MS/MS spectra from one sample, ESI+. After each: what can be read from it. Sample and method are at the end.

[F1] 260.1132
{"peak_list": [[101.1154, 100], [136.0760, 99, "C8H10NO+"], [152.0709, 294, "C8H10NO2+"], [154.0867, 176, "C8H12NO2+"], [156.0657, 124, "C7H10NO3+"], [160.0969, 122, "C7H14NO3+"], [174.0763, 273, "C7H12NO4+ (loss of C4H6O2)"], [182.0811, 190, "C9H12NO3+ (loss of C2H6O3)"], [186.0765, 112, "C8H12NO4+ (loss of C3H6O2)"], [200.0921, 134, "C9H14NO4+ (loss of C2H4O2)"], [214.1076, 519, "C10H16NO4+ (loss of CH2O2)"], [224.0922, 193, "C11H14NO4+ (loss of 2 H2O)"], [242.1019, 144, "C11H16NO5+ (loss of H2O)"], [260.1118, 999, "precursor"]]}
Assignment: Ion C11H18NO6+, likely [M+H]+ of C11H17NO6; structure open. Likely class: Carboxylic acids and derivatives. tR 1.1 min.

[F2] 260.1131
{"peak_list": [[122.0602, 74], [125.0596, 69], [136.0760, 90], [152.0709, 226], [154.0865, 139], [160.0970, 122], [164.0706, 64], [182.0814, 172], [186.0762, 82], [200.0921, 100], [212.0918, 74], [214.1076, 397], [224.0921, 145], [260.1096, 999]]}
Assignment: Unassigned. tR 1.2 min.

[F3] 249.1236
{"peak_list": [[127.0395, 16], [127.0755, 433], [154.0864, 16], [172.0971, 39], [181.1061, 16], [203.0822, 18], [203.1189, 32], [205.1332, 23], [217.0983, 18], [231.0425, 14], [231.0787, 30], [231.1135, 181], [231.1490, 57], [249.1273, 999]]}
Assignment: Unassigned. tR 1.9 min.

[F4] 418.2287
{"peak_list": [[89.0599, 585, "C4H9O2+"], [133.0861, 489, "C6H13O3+"], [151.0967, 46, "C6H15O4+"], [177.1124, 66, "C8H17O4+"], [195.1230, 31], [239.1493, 999, "C10H23O6+"], [319.0815, 34], [337.0918, 36], [347.1133, 33], [355.1024, 31], [365.0858, 42], [365.1239, 42], [383.0934, 56], [418.2248, 37, "precursor"]]}
Assignment: Ion C16H36NO11+, likely [M+NH4]+ of C16H32O11; structure open. tR 2.3 min.
Possible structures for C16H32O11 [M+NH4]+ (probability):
  20% OCCOCCOCCOCCOCCOC1OC(CO)C(O)C(O)C1O (in silico)
  80% other

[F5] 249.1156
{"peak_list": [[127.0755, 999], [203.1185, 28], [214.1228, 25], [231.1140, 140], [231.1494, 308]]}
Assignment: Unassigned. tR 2.3 min.

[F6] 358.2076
{"peak_list": [[75.0444, 59, "C3H7O2+"], [87.0441, 48, "C4H7O2+"], [89.0599, 348, "C4H9O2+"], [133.0861, 234, "C6H13O3+"], [195.1229, 999, "C8H19O5+"], [259.0971, 81], [277.1079, 110], [287.0918, 49], [295.1195, 61], [305.1027, 125], [305.1389, 54], [323.0764, 73], [323.1144, 195], [341.1256, 162]]}
Assignment: Ion C14H32NO9+, likely [M+NH4]+ of C14H28O9; structure open. tR 2.6 min.

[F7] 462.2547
{"peak_list": [[85.0286, 26], [89.0599, 873, "C4H9O2+"], [133.0861, 617, "C6H13O3+"], [177.1124, 188, "C8H17O4+"], [195.1229, 39], [239.1495, 47, "C10H23O6+"], [283.1755, 999, "C12H27O7+"], [363.1074, 33], [381.1193, 38], [391.0991, 31], [409.1088, 36], [427.1219, 33]]}
Assignment: Ion C18H40NO12+, likely [M+NH4]+ of C18H36O12; structure open. tR 2.7 min.
Possible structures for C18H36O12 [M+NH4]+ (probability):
  20% OCCOCCOCCOCCOCCOCCOC1OC(CO)C(O)C(O)C1O (in silico)
  80% other

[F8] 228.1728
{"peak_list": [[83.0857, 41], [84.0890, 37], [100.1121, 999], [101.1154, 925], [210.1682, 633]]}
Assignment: Not annotated. tR 2.7 min.

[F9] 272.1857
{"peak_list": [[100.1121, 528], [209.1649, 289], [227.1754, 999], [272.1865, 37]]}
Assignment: Unassigned. tR 2.8 min.

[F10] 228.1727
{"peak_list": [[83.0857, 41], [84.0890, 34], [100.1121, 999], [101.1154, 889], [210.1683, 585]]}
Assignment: Not annotated. tR 2.8 min.

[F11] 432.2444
{"peak_list": [[89.0599, 849, "C4H9O2+"], [133.0861, 614, "C6H13O3+"], [177.1125, 174, "C8H17O4+"], [239.1494, 105, "C10H23O6+"], [283.1755, 999, "C12H27O7+"], [305.1023, 76], [333.0967, 113], [333.1341, 66], [351.1074, 145], [361.1285, 71], [369.1182, 80], [379.1024, 158], [379.1405, 77], [397.1094, 178]]}
Assignment: Ion C17H38NO11+, likely [M+NH4]+ of C17H34O11; structure open. tR 2.9 min.

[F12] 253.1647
{"peak_list": [[87.0442, 34, "C4H7O2+"], [89.0599, 999, "C4H9O2+"], [103.0755, 54, "C5H11O2+"], [107.0704, 36, "C4H11O3+"], [133.0860, 369, "C6H13O3+"], [151.0967, 54, "C6H15O4+"], [177.1125, 62, "C8H17O4+ (loss of C3H8O2)"], [193.0976, 33], [195.1229, 161, "C8H19O5+ (loss of C3H6O)"], [208.0971, 30], [221.0923, 48], [235.1075, 65], [235.1445, 38], [236.0922, 40]]}
Assignment: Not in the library, but it fragments like Tetraethyleneglycol monobutyl ether (CCCCOCCOCCOCCOCCO) offset by +1.9793 = +O -CH2. 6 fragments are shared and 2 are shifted. Likely C11H24O6, observed as [M+H]+. Treat the relationship as a lead only. tR 2.9 min.

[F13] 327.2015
{"peak_list": [[87.0443, 28], [89.0599, 999, "C4H9O2+"], [133.0860, 577, "C6H13O3+"], [177.1124, 101, "C8H17O4+"], [309.1444, 22], [310.1273, 38], [327.2007, 100, "precursor"]]}
Assignment: The ion is C14H31O8+. tR 2.9 min.

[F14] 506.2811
{"peak_list": [[87.0443, 33], [89.0599, 999, "C4H9O2+"], [133.0860, 822, "C6H13O3+"], [177.1123, 204, "C8H17O4+"], [221.1391, 38], [239.1488, 50, "C10H23O6+"], [283.1754, 46, "C12H27O7+"], [327.2017, 809, "C14H31O8+"]]}
Assignment: Ion C20H44NO13+, likely [M+NH4]+ of C20H40O13; structure open. Likely class: Organooxygen compounds. tR 3.0 min.
Possible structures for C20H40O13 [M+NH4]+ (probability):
  20% OCCOCCOCCOCCOCCOCCOCCOC1OC(CO)C(O)C(O)C1O (in silico)
  80% other

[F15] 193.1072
{"peak_list": [[105.0701, 26], [117.0548, 999, "C5H9O3+ (loss of C3H8O2)"], [131.0704, 119, "C6H11O3+ (loss of C2H6O2)"], [135.0918, 21], [147.0807, 27], [175.0869, 36]]}
Assignment: Ion C8H17O5+, likely [M+H]+ of C8H16O5; structure open. tR 3.0 min.
Possible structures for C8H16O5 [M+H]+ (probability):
  8% 2-(2-methoxyethoxy)ethyl 2-methoxyacetate, COCCOCCOC(=O)COC
  4% 2-(2-methoxyethoxy)ethyl 2-hydroxypropanoate, COCCOCCOC(=O)C(C)O
  88% other

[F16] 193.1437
{"peak_list": [[91.0545, 121, "C7H7+"], [105.0702, 200, "C8H9+ (loss of CH12O4)"], [117.0547, 164], [117.0911, 999, "C6H13O2+ (loss of C3H8O2)"], [119.0857, 130], [133.0650, 150], [133.1012, 107], [147.0807, 159], [148.0756, 93], [150.0553, 209], [151.0753, 92], [175.0734, 89], [175.0878, 112], [176.0707, 87]]}
Assignment: Ion C9H21O4+, likely [M+H]+ of C9H20O4; structure open. tR 3.2 min.

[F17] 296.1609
{"peak_list": [[83.0494, 31, "C5H7O+"], [87.0443, 28, "C4H7O2+"], [89.0599, 26], [103.0391, 49, "C4H7O3+"], [111.0442, 45, "C6H7O2+"], [124.0760, 20, "C7H10NO+"], [162.1029, 181, "C9H12N3+"], [197.0443, 24, "C7H7N3O4+•"], [229.0712, 31], [264.0885, 20], [278.1029, 50], [278.1409, 37], [279.1337, 36, "C14H19N2O4+ (loss of NH3)"], [296.1602, 999, "precursor"]]}
Assignment: Tentative composition C14H22N3O4+. Another ion of the same compound would help confirm this. tR 3.3 min.

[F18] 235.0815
{"peak_list": [[101.0234, 171, "C4H5O3+"], [119.0340, 136, "C4H7O4+"], [143.0340, 999, "C6H7O4+ (loss of C3H8O3)"], [153.0183, 37], [175.0604, 27]]}
Assignment: Ion C9H15O7+, likely [M+H]+ of C9H14O7; structure open. tR 3.6 min.
Possible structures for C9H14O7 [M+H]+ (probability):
  30% Trimethyl citrate, COC(=O)CC(O)(CC(=O)OC)C(=O)OC
  5% 3-ethoxycarbonyl-3-hydroxy-5-methoxy-5-oxopentanoic acid, CCOC(=O)C(O)(CC(=O)O)CC(=O)OC
  65% other

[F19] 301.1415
{"peak_list": [[87.0443, 150, "C4H7O2+"], [89.0599, 999, "C4H9O2+"], [90.0187, 374], [107.0260, 639, "C4H8ClO+"], [133.0861, 443, "C6H13O3+"], [151.0522, 282, "C6H12ClO2+"], [163.0754, 50], [177.0912, 58], [187.1119, 52], [195.0787, 107, "C8H16ClO3+"], [205.0861, 68], [222.0980, 55], [223.0967, 60], [284.1353, 160]]}
Assignment: Ion C12H26ClO6+, likely [M+H]+ of C12H25ClO6; structure open. tR 4.3 min.
Possible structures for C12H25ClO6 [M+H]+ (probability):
  48% OCCOCCOCCOCCOCCOCCCl
  52% other

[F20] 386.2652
{"peak_list": [[89.0598, 175], [100.1121, 164, "C6H14N+"], [128.0707, 133, "C6H10NO2+"], [182.1541, 242, "C11H20NO+"], [210.1490, 999, "C12H20NO2+"], [228.1597, 117, "C12H22NO3+"], [242.1752, 192, "C13H24NO3+"], [259.2018, 132, "C13H27N2O3+"], [305.1382, 125], [333.1330, 134], [337.2123, 240, "C18H29N2O4+ (loss of CH7NO)"], [351.1436, 218], [369.2385, 259, "C19H33N2O5+ (loss of NH3)"], [386.2655, 170, "precursor"]]}
Assignment: Ion C19H36N3O5+, likely [M+H]+ of C19H35N3O5; structure open. tR 4.6 min.

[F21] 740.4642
{"peak_list": [[87.0443, 175, "C4H7O2+"], [89.0599, 999, "C4H9O2+"], [131.0705, 46, "C6H11O3+"], [133.0861, 575, "C6H13O3+"], [142.1591, 37], [175.0966, 27], [177.1124, 124, "C8H17O4+"], [202.1803, 406, "C11H24NO2+"], [203.1840, 26]]}
Assignment: The ion is C32H70NO17+. tR 4.8 min.

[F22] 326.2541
{"peak_list": [[99.0806, 42, "C6H11O+"], [115.0755, 199, "C6H11O2+"], [117.0547, 349, "C5H9O3+"], [117.0911, 999, "C6H13O2+"], [131.0704, 119, "C6H11O3+"], [175.1331, 348, "C9H19O3+"], [193.1435, 73, "C9H21O4+"], [233.1749, 63, "C12H25O4+ (loss of C3H11NO2)"], [245.1173, 47], [251.1854, 43, "C12H27O5+ (loss of C3H9NO)"], [263.1279, 61], [291.1230, 108], [309.1340, 166], [309.2273, 512, "C15H33O6+ (loss of NH3)"]]}
Assignment: Ion C15H36NO6+, likely [M+NH4]+ of C15H32O6; structure open. tR 5.3 min.

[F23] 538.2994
{"peak_list": [[87.0442, 104, "C4H7O2+"], [89.0599, 999, "C4H9O2+"], [107.0260, 880, "C4H8ClO+"], [133.0861, 773, "C6H13O3+"], [142.1593, 65], [151.0523, 689, "C6H12ClO2+"], [171.1490, 67], [177.1126, 205, "C8H17O4+"], [195.0788, 463, "C8H16ClO3+"], [216.1962, 268, "C12H26NO2+"], [239.1072, 75, "C16H15O2+"], [503.1945, 105], [521.1993, 68], [521.2709, 102]]}
Assignment: The ion is C22H49ClNO11+. tR 5.5 min.

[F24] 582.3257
{"peak_list": [[87.0442, 102, "C4H7O2+"], [89.0599, 999, "C4H9O2+"], [107.0260, 866, "C4H8ClO+"], [117.0911, 43, "C6H13O2+"], [131.0704, 32], [133.0861, 679, "C6H13O3+"], [151.0523, 594, "C6H12ClO2+"], [177.1123, 174, "C8H17O4+"], [195.0786, 330, "C8H16ClO3+"], [221.1380, 26], [239.1055, 65, "C10H20ClO4+"], [547.2089, 24], [565.3018, 65], [582.3322, 41, "precursor"]]}
Assignment: Ion C24H53ClNO12+, likely [M+NH4]+ of C24H49ClO12; structure open. Likely class: Organooxygen compounds. tR 5.6 min.
Possible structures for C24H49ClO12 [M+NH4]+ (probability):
  47% OCCOCCOCCOCCOCCOCCOCCOCCOCCOCCOCCOCCCl
  53% other

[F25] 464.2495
{"peak_list": [[89.0599, 122, "C4H9O2+"], [91.0544, 79, "C7H7+"], [95.0493, 135, "C6H7O+"], [105.0701, 39], [111.0806, 46, "C7H11O+"], [119.0857, 43, "C9H11+"], [121.1013, 150, "C9H13+"], [129.0700, 46, "C10H9+"], [133.0861, 84, "C6H13O3+"], [133.1014, 41, "C10H13+"], [147.1170, 88, "C11H15+"], [157.1014, 91, "C12H13+"], [175.1120, 88, "C12H15O+"], [267.1595, 999, "C15H23O4+"]]}
Assignment: Ion C21H38NO10+, likely [M+NH4]+ of C21H34O10; structure open. tR 5.9 min.

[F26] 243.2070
{"peak_list": [[81.0701, 57, "C6H9+"], [95.0857, 65, "C7H11+"], [107.0857, 52, "C8H11+"], [121.1014, 50, "C9H13+"], [123.0806, 58, "C8H11O+"], [127.0756, 55, "C7H11O2+"], [163.1484, 91, "C12H19+ (loss of CH8N2O2)"], [165.0912, 74], [180.1749, 210, "C12H22N+ (loss of CH5NO2)"], [183.1019, 68], [197.1173, 87], [208.1698, 124, "C13H22NO+ (loss of H2O + NH3)"], [226.1805, 999, "C13H24NO2+ (loss of NH3)"], [243.2073, 373, "precursor"]]}
Assignment: Ion C13H27N2O2+, likely [M+H]+ of C13H26N2O2; structure open. tR 6.1 min.
Possible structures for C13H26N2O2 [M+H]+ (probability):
  39% tridecanediamide, NC(=O)CCCCCCCCCCCC(N)=O
  61% other

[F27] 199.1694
{"peak_list": [[79.0545, 370, "C6H7+"], [81.0701, 704, "C6H9+"], [83.0858, 883, "C6H11+"], [93.0700, 559, "C7H9+"], [95.0857, 488, "C7H11+"], [97.0650, 390, "C6H9O+"], [97.1013, 733, "C7H13+"], [107.0857, 786, "C8H11+ (loss of C4H12O2)"], [111.0806, 393, "C7H11O+ (loss of C5H12O)"], [121.1013, 631, "C9H13+ (loss of C3H10O2)"], [125.0599, 389], [139.0755, 777], [163.1483, 999, "C12H19+ (loss of 2 H2O)"], [167.0705, 646]]}
Assignment: The ion is C12H23O2+. tR 6.6 min.

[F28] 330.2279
{"peak_list": [[79.0545, 687, "C6H7+"], [81.0701, 832, "C6H9+"], [91.0544, 795, "C7H7+"], [93.0700, 741, "C7H9+"], [119.0857, 820, "C9H11+"], [121.1013, 990, "C9H13+"], [131.0857, 809, "C10H11+"], [133.1013, 948, "C10H13+"], [135.0806, 718, "C9H11O+"], [147.1170, 670, "C11H15+"], [157.1014, 970, "C12H13+"], [161.0962, 771, "C11H13O+"], [175.1119, 999, "C12H15O+"], [227.1434, 820, "C16H19O+"]]}
Assignment: The ion is C17H32NO5+. tR 6.7 min.

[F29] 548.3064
{"peak_list": [[107.0493, 414, "C7H7O+"], [133.1012, 351, "C10H13+"], [157.1014, 349, "C12H13+"], [159.1170, 384, "C12H15+"], [161.0963, 573, "C11H13O+"], [175.1118, 464, "C12H15O+"], [177.1275, 340, "C12H17O+"], [185.0962, 321, "C13H13O+"], [203.1067, 480, "C13H15O2+"], [227.1434, 497, "C16H19O+"], [245.1539, 406, "C16H21O2+"], [319.1907, 774], [351.2170, 999, "C20H31O5+"], [369.2276, 679, "C20H33O6+"]]}
Assignment: Ion C26H46NO11+, likely [M+NH4]+ of C26H42O11; structure open. tR 6.9 min.

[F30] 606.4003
{"peak_list": [[81.0701, 74, "C6H9+"], [89.0600, 72], [93.0700, 61, "C7H9+"], [95.0493, 97, "C6H7O+"], [104.1070, 154, "C5H14NO+"], [109.0651, 81, "C7H9O+"], [119.0858, 56, "C9H11+"], [122.0968, 84, "C8H12N+"], [135.0807, 61, "C9H11O+"], [140.1072, 986, "C8H14NO+"], [184.0733, 139, "C9H12O4+•"], [546.3808, 73, "C32H52NO6+ (loss of C2H4O2)"], [588.3931, 109], [606.4030, 999, "precursor"]]}
Assignment: The ion is C34H56NO8+. tR 7.4 min.

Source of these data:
Source given for the study: Ocean Environmental Samples
Mass spectrometer: Q Exactive
Study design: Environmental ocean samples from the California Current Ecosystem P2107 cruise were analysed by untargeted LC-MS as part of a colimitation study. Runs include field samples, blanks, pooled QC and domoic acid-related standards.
Sample metadata: method: Q Exactive
Title: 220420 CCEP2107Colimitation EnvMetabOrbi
Tags: Ocean
